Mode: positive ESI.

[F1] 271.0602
major (> 30 %):
201.055 [C12H9O3+ loss of C3H2O2] 229.051 271.060 [precursor]
moderate (10–30 %):
173.060 [C11H9O2+ loss of C4H2O3] 202.066 203.071
minor (≤ 10 %):
91.057 121.062 131.047 145.063
Which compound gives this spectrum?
Composition C15H11O5+; not identified further. RT = 3.5 min

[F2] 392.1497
major (> 30 %):
392.150 [precursor]
moderate (10–30 %):
320.091 [C19H14NO4+ loss of C4H8O]
minor (≤ 10 %):
304.096 [C19H14NO3+ loss of C4H8O2] 306.078 306.112 [C19H16NO3+ loss of C4H6O2] 321.098 334.108 [C20H16NO4+ loss of C3H6O] 335.112 348.123 [C21H18NO4+ loss of C2H4O] 360.122 [C22H18NO4+ loss of CH4O]
What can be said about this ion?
Ion C23H22NO5+, likely [M+H]+ of C23H21NO5; structure open. RT = 4.0 min

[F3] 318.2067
major (> 30 %):
229.123 [C15H17O2+ loss of C4H11NO] 265.159 [C19H21O+ loss of 2 H2O + NH3] 283.169 [C19H23O2+ loss of H2O + NH3] 300.196 [C19H26NO2+ loss of H2O] 318.206 [precursor]
moderate (10–30 %):
161.060 [C10H9O2+ loss of C9H19NO] 215.107 [C14H15O2+ loss of C5H13NO] 241.123 [C16H17O2+ loss of C3H11NO] 282.185 [C19H24NO+ loss of 2 H2O] 301.195
What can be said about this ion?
Composition C19H28NO3+; not identified further. RT = 3.6 min

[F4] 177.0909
major (> 30 %):
107.049 [C7H7O+ loss of C4H6O] 133.065 [C9H9O+ loss of C2H4O]
moderate (10–30 %):
105.070 [C8H9+ loss of C3H4O2]
minor (≤ 10 %):
79.054 [C6H7+ loss of C5H6O2] 95.050 103.055 [C8H7+ loss of C3H6O2] 108.052 115.054 [C9H7+ loss of C2H6O2] 131.049 [C9H7O+ loss of C2H6O] 144.056
Identity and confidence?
Composition C11H13O2+; not identified further. RT = 3.9 min

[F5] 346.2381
major (> 30 %):
328.227 [C21H30NO2+ loss of H2O] 346.238 [precursor]
moderate (10–30 %):
201.127 [C14H17O+ loss of C7H15NO2]
minor (≤ 10 %):
227.144 [C16H19O+ loss of C5H13NO2] 265.159 [C19H21O+ loss of C2H11NO2] 269.189 [C19H25O+ loss of C2H7NO2] 279.175 [C20H23O+ loss of CH9NO2] 297.186 [C20H25O2+ loss of CH7NO] 310.218 [C21H28NO+ loss of 2 H2O] 329.230
Which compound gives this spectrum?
Ion C21H32NO3+, likely [M+H]+ of C21H31NO3; structure open. RT = 3.8 min

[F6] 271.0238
major (> 30 %):
171.045 [C11H7O2+ loss of C3O4] 199.039 [C12H7O3+ loss of C2O3] 227.034 [C13H7O4+ loss of CO2] 271.023 [precursor]
moderate (10–30 %):
115.054 243.029 [C13H7O5+ loss of CO]
minor (≤ 10 %):
172.048 187.038 [C11H7O3+ loss of C3O3] 215.034 [C12H7O4+ loss of C2O2] 228.037
Annotation?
Ion C14H7O6+, likely [M+H]+ of C14H6O6; structure open. RT = 4.1 min.
Candidates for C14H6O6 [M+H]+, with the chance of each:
  8% Nasutin A, O=c1oc2cc(O)cc3c(=O)oc4cc(O)cc1c4c23
  6% O=c1oc2c(O)ccc3c(=O)oc4cc(O)cc1c4c23
  3% 5-(2-oxo-1,3-benzodioxol-5-yl)-1,3-benzodioxol-2-one, O=c1oc2ccc(-c3ccc4oc(=O)oc4c3)cc2o1
  83% none of these

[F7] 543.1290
major (> 30 %):
231.066 [C13H11O4+]
moderate (10–30 %):
199.076 [C13H11O2+] 232.069 355.045 [C18H11O8+ loss of C12H12O2]
minor (≤ 10 %):
153.018 [C7H5O4+] 191.034 [C10H7O4+] 295.061 [C17H11O5+] 299.056 [C16H11O6+] 356.048
What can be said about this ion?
C30H22O10, [M+H]+, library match (level 2). SMILES O=C1Oc2cc(O)cc(O)c2C(c2ccc(O)cc2)C1C1C(=O)Oc2cc(O)cc(O)c2C1c1ccc(O)cc1. Belongs to Neoflavonoids. RT = 4.0 min

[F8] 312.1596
major (> 30 %):
241.086 [C15H13O3+ loss of C4H9N] 312.159 [precursor]
moderate (10–30 %):
225.091 [C15H13O2+ loss of C4H9NO] 239.070 [C15H11O3+ loss of C4H11N] 242.090 247.075 253.086 [C16H13O3+ loss of C3H9N] 277.123 [C19H17O2+ loss of H2O + NH3] 295.133 [C19H19O3+ loss of NH3]
minor (≤ 10 %):
267.102 [C17H15O3+ loss of C2H7N]
Identity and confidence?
Composition C19H22NO3+; not identified further. RT = 3.5 min

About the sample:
Sample origin: Ceratotherium simum simum
Mass spectrometer: maXis
Preparation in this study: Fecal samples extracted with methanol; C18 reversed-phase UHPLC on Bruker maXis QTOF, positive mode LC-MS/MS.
Material: feces
Extract: methanol
Method: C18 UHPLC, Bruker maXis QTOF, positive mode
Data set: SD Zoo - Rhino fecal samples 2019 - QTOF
